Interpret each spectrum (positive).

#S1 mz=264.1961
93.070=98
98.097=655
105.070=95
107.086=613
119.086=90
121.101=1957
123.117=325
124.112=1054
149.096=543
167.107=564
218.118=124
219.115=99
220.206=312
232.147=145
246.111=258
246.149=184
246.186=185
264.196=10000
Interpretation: Ion formula C16H26NO2+; adduct and structure open. (p = 1.00). Elutes at 237 s.
Annotated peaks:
  93.070 = C7H9+
  98.097 = C6H12N+
  105.070 = C8H9+
  107.086 = C8H11+
  119.086 = C9H11+
  123.117 = C9H15+
  124.112 = C8H14N+
  149.096 = C10H13O+
  167.107 = C10H15O2+ (C6H11N lost)
  220.206 = C15H26N+ (CO2 lost)
  246.186 = C16H24NO+ (H2O lost)
  264.196 = precursor

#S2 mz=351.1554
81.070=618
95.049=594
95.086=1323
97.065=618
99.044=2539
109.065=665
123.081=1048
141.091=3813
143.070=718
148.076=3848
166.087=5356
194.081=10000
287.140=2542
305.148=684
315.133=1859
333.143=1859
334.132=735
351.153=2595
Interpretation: Ion formula C17H23N2O6+; adduct and structure open. (p = 0.94). Elutes at 234 s.
Annotated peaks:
  81.070 = C6H9+
  95.049 = C6H7O+
  95.086 = C7H11+
  97.065 = C6H9O+
  99.044 = C5H7O2+
  109.065 = C7H9O+
  123.081 = C8H11O+
  141.091 = C8H13O2+
  143.070 = C7H11O3+
  148.076 = C9H10NO+
  166.087 = C9H12NO2+
  194.081 = C10H12NO3+
  287.140 = C16H19N2O3+ (CH2O2 + H2O lost)
  315.133 = C17H19N2O4+ (2 H2O lost)
  351.153 = precursor

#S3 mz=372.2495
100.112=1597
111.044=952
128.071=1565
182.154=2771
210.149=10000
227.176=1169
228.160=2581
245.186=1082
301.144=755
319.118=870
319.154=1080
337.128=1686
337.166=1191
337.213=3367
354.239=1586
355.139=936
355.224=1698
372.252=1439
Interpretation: C18H34N3O5+; most likely C18H33N3O5 as [M+H]+. No structure assigned. (p = 0.82). Elutes at 236 s.
Annotated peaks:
  100.112 = C6H14N+
  111.044 = C6H7O2+
  128.071 = C6H10NO2+
  182.154 = C11H20NO+
  210.149 = C12H20NO2+
  227.176 = C12H23N2O2+
  228.160 = C12H22NO3+
  245.186 = C12H25N2O3+
  337.213 = C18H29N2O4+ (H2O + NH3 lost)
  354.239 = C18H32N3O4+ (H2O lost)
  355.224 = C18H31N2O5+ (NH3 lost)
  372.252 = precursor

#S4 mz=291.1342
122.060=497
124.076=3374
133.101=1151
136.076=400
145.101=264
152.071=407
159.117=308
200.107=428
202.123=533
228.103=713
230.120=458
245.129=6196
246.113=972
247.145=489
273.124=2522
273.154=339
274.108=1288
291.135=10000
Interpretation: Ion formula C15H19N2O4+; adduct and structure open. (p = 1.00). Elutes at 238 s.
Annotated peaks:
  122.060 = C7H8NO+
  124.076 = C7H10NO+
  136.076 = C8H10NO+
  152.071 = C8H10NO2+
  159.117 = C12H15+
  200.107 = C13H14NO+ (C2H5NO3 lost)
  202.123 = C13H16NO+ (C2H3NO3 lost)
  228.103 = C14H14NO2+ (CH5NO2 lost)
  245.129 = C14H17N2O2+ (CH2O2 lost)
  246.113 = C14H16NO3+ (CH3NO lost)
  247.145 = C14H19N2O2+ (CO2 lost)
  273.124 = C15H17N2O3+ (H2O lost)
  274.108 = C15H16NO4+ (NH3 lost)
  291.135 = precursor

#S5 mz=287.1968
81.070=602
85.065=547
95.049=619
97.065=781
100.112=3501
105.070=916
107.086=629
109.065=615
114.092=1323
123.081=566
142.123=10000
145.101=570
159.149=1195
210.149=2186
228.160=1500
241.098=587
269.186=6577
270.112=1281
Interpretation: C14H27N2O4+; most likely C14H26N2O4 as [M+H]+. No structure assigned. Likely class: Fatty Acyls. (p = 0.90). Elutes at 237 s.
Candidates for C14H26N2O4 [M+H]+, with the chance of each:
  CC(=O)NCCCCCCNC(=O)CCCCC(=O)O (in silico): 0.17
  none of these: 0.83
Annotated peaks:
  81.070 = C6H9+
  85.065 = C5H9O+
  95.049 = C6H7O+
  97.065 = C6H9O+
  100.112 = C6H14N+
  105.070 = C8H9+
  107.086 = C8H11+
  109.065 = C7H9O+
  114.092 = C6H12NO+
  123.081 = C8H11O+
  142.123 = C8H16NO+
  159.149 = C8H19N2O+
  210.149 = C12H20NO2+ (C2H7NO2 lost)
  228.160 = C12H22NO3+ (C2H5NO lost)
  269.186 = C14H25N2O3+ (H2O lost)

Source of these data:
Source given for the study: environmental samples
MS platform: Q Exactive
Study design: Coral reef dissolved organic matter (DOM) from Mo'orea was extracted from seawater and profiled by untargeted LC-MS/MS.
Material: seawater DOM (PPL extract)
Method: Q Exactive LC-MS/MS, PPL extract
Setting: coral reef, Mo'orea
Title: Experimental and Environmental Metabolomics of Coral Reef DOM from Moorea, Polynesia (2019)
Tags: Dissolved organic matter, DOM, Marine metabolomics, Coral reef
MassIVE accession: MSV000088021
